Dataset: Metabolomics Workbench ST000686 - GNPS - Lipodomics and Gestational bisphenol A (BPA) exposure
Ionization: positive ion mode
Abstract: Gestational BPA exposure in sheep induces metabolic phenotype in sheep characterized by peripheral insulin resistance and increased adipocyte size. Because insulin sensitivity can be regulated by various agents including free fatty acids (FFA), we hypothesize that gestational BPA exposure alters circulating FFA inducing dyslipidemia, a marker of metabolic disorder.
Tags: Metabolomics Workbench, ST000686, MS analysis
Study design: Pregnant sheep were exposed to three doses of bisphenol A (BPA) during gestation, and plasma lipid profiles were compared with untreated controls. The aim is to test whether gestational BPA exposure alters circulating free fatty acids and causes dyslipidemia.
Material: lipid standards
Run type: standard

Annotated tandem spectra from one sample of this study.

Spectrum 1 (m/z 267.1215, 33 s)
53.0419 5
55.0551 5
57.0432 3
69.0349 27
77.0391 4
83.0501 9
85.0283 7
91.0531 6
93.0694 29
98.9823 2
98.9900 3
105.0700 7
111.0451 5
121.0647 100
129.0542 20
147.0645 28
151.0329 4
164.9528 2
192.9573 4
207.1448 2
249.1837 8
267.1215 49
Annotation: The ion is C14H19O5+. (p = 1.00).
Peaks: 55.0551: C4H7+; 69.0349: C4H5O+; 77.0391: C6H5+; 83.0501: C5H7O+; 85.0283: C4H5O2+; 91.0531: C7H7+; 93.0694: C7H9+; 105.0700: C8H9+; 111.0451: C6H7O2+; 121.0647: C8H9O+; 129.0542: C6H9O3+; 147.0645: C6H11O4+; 267.1215: C14H19O5+ (precursor)
Chance of each structure for C14H20O6 [M+H-H2O]+: Cc1ccc(C2OC(CO)C(O)C(C(O)CO)O2)cc1: 0.06; Cc1ccc(C2OCC(O)C(C(O)C(O)CO)O2)cc1: 0.06; not listed: 0.88

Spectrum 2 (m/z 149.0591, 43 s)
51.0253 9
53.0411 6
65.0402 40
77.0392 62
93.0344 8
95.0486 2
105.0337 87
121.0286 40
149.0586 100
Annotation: The ion is C9H9O2+. (p = 1.00).
Peaks: 77.0392: C6H5+ loss of C3H4O2; 93.0344: C6H5O+ loss of C3H4O; 105.0337: C7H5O+ loss of C2H4O; 121.0286: C7H5O2+ loss of C2H4; 149.0586: C9H9O2+ (precursor)
Chance of each structure: 2-Hydroxyethyl benzoate, O=C(OCCO)c1ccccc1 as [M+H-H2O]+: 0.39; 2-phenyl-1,3-dioxolan-2-ol, OC1(c2ccccc2)OCCO1 as [M+H-H2O]+: 0.06; Vinyl benzoate, C=COC(=O)c1ccccc1 as [M+H]+: 0.06; Cinnamic acid, O=C(O)C=Cc1ccccc1 as [M+H]+: 0.04; not listed: 0.45

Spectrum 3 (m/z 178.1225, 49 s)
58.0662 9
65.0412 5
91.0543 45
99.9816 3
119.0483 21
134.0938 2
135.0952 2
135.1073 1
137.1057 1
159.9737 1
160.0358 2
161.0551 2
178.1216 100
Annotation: The ion is C11H16NO+. (p = 0.99).
Peaks: 58.0662: C3H8N+; 91.0543: C7H7+ loss of C4H9NO; 119.0483: C8H7O+ loss of C3H9N; 178.1216: C11H16NO+ (precursor)
Chance of each structure for C11H16NO [M]+: (2-formylphenyl)methyl-trimethylazanium, C[N+](C)(C)Cc1ccccc1C=O: 0.20; (4-formylphenyl)methyl-trimethylazanium, C[N+](C)(C)Cc1ccc(C=O)cc1: 0.20; trimethyl-(2-oxo-1-phenylethyl)azanium, C[N+](C)(C)C(C=O)c1ccccc1: 0.05; trimethyl(phenacyl)azanium, C[N+](C)(C)CC(=O)c1ccccc1: 0.05; not listed: 0.50

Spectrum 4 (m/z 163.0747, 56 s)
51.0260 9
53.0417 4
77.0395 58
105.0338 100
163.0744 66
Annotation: The ion is C10H11O2+. May be an in-source fragment. (p = 1.00).
Peaks: 77.0395: C6H5+ loss of C4H6O2; 105.0338: C7H5O+ loss of C3H6O; 163.0744: C10H11O2+ (precursor)

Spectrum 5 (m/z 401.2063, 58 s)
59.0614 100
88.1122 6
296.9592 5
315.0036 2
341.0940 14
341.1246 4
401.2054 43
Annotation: The ion is C22H29N2O5+. This ion alone may not settle the call. (p = 0.96).
Peaks: 59.0614: C2H7N2+; 88.1122: C5H14N+; 401.2054: C22H29N2O5+ (precursor)

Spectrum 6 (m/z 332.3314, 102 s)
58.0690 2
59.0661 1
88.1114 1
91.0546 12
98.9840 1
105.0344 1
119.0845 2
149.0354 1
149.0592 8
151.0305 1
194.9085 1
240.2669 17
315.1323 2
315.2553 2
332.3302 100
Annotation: The ion is C23H42N+. Class: Benzene and substituted derivatives. (p = 1.00).
Peaks: 88.1114: C5H14N+; 91.0546: C7H7+; 119.0845: C9H11+; 240.2669: C16H34N+ loss of C7H8; 332.3302: C23H42N+ (precursor)

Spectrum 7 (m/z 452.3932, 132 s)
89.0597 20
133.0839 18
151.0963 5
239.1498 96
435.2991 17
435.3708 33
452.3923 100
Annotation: Likely formula C24H50O6 ([M+NH4]+, ion C24H54NO6+). (p = 0.97).
Peaks: 151.0963: C6H15O4+; 239.1498: C10H23O6+; 435.3708: C24H51O6+ loss of NH3; 452.3923: C24H54NO6+ (precursor)
Chance of each structure for C24H50O6 [M+NH4]+: CCCCCCCCCCCCCCOCCOCCOCCOCCOCCO: 0.43; CCCCCCCCCCCCC(C)OCCOCCOCCOCCOCCO (in silico): 0.05; not listed: 0.52

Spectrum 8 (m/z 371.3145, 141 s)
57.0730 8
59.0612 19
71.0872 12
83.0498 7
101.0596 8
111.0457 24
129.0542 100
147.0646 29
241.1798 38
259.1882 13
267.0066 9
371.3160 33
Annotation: Likely formula C22H42O4 ([M+H]+, ion C22H43O4+). Class: Fatty Acyls. (p = 0.99).
Peaks: 83.0498: C5H7O+; 101.0596: C5H9O2+; 129.0542: C6H9O3+; 147.0646: C6H11O4+; 241.1798: C14H25O3+; 259.1882: C14H27O4+; 371.3160: C22H43O4+ (precursor)
Chance of each structure for C22H42O4 [M+H]+: Di(2-ethylhexyl) adipate, CCCCC(CC)COC(=O)CCCCC(=O)OCC(CC)CCCC: 0.30; Dioctyl adipate, CCCCCCCCOC(=O)CCCCC(=O)OCCCCCCCC: 0.12; bis(6-methylheptyl) hexanedioate, CC(C)CCCCCOC(=O)CCCCC(=O)OCCCCCC(C)C: 0.04; not listed: 0.54
